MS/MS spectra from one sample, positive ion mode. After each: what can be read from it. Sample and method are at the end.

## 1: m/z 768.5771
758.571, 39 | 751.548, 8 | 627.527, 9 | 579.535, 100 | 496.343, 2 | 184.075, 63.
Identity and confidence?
Ion formula C40H83NO10P+; adduct and structure open. Likely class: Glycerophospholipids. Estimated probability 0.99. Elutes at 6.4 min.

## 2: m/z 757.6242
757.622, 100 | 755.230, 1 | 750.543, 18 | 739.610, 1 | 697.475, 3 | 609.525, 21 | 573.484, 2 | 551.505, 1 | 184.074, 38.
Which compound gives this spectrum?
[M+H]+ of SM 38:2;O2, C43H85N2O6P (rule-based lipid annotation). Elutes at 6.6 min.

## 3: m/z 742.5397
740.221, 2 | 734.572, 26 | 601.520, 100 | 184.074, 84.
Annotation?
Ion formula C41H77NO8P+; adduct and structure open. Estimated probability 0.98. Elutes at 6.5 min.

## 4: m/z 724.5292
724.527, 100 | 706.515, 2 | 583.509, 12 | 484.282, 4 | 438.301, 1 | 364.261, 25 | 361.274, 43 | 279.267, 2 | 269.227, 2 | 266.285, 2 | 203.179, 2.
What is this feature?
Ion formula C41H75NO7P+; adduct and structure open. Likely class: Glycerophospholipids. Estimated probability 1.00. Elutes at 6.6 min.

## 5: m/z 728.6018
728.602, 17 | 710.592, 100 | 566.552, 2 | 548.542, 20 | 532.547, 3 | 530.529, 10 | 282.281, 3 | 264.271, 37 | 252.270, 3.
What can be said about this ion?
hexosylceramide; HexCer 18:1;O2/18:0; C42H81NO8; [M+H]+. Elutes at 6.8 min.

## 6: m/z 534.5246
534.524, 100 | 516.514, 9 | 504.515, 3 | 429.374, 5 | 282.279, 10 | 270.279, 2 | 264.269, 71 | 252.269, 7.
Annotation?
Ion formula C35H68NO2+; adduct and structure open. Likely class: Sphingolipids. Estimated probability 1.00. Elutes at 7.0 min.

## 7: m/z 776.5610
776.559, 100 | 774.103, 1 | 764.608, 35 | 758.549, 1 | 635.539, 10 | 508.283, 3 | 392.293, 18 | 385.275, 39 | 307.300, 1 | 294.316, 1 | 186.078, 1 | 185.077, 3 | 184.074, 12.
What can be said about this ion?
Ion formula C45H79NO7P+; adduct and structure open. Likely class: Glycerophospholipids. Estimated probability 1.00. Elutes at 7.1 min.

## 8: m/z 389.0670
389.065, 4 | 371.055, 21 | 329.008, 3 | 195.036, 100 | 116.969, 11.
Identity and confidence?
No confident match or formula. Elutes at 7.0 min.

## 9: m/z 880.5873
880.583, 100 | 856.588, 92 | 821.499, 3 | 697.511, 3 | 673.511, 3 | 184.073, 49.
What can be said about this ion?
[M+H]+ of PC 44:11, C52H82NO8P (rule-based lipid annotation). Elutes at 6.0 min.

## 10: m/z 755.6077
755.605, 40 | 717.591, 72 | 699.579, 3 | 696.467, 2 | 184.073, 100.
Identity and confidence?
Lipid: SM 38:3;O2 (C43H83N2O6P, [M+H]+). Elutes at 6.1 min.

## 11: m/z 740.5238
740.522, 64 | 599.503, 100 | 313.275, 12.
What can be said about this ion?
Lipid: PE 36:4 (C41H74NO8P, [M+H]+). Elutes at 6.3 min.

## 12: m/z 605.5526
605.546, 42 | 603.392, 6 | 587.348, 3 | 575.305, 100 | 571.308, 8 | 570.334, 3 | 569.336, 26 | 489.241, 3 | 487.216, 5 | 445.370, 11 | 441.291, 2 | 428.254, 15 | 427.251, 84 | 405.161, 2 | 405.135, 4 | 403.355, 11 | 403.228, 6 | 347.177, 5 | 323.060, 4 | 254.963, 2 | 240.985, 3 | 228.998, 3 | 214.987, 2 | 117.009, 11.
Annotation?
No annotation. Elutes at 6.4 min.

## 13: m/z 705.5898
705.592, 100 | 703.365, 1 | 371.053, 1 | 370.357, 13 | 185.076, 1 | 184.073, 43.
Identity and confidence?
sphingomyelin; SM 34:0;O2; C39H81N2O6P; [M+H]+. Elutes at 6.0 min.

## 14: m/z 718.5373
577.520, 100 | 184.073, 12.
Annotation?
Ion formula C39H77NO8P+; adduct and structure open. Likely class: Glycerophospholipids. Estimated probability 1.00. Elutes at 6.7 min.

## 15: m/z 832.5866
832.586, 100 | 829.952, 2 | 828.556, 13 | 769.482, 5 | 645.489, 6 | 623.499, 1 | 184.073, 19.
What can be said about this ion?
[M+H]+ of PC 40:7, C48H82NO8P (rule-based lipid annotation). Elutes at 6.0 min.

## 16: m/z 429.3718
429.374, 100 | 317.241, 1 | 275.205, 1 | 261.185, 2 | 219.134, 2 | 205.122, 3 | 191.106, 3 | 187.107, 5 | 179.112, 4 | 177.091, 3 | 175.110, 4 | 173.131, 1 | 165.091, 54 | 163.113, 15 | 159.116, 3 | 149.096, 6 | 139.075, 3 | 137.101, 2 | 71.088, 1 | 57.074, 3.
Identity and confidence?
Ion formula C29H49O2+; adduct and structure open. Likely class: Prenol lipids. Estimated probability 0.98. Elutes at 7.0 min.
Possible structures for C29H48O2 [M+H]+ (probability): 26% Cc1c(C)c2c(c(C)c1O)CCC(C)(C=CCC(C)CCCC(C)CCCC(C)C)O2 | 74% not listed

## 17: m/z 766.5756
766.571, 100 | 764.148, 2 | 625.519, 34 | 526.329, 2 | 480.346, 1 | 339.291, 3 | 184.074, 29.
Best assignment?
[M+H]+ of PC O-36:5, C44H80NO7P (rule-based lipid annotation). Sum composition; the individual chains are not resolved. Elutes at 6.5 min.

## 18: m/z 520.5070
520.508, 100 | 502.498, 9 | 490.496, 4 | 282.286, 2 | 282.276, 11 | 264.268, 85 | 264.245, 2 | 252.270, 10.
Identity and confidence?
Ion formula C34H66NO2+; adduct and structure open. Likely class: Sphingolipids. Estimated probability 1.00. Elutes at 6.8 min.

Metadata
Organism: Mus musculus
Method: QTOF positive mode
Time: 10.1 months of age
Material: plasma
Treatment: Mediterranean diet (maternal)
Dataset: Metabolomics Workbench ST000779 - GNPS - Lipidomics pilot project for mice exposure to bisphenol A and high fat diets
Tags: Metabolomics Workbench, ST000779, MS analysis
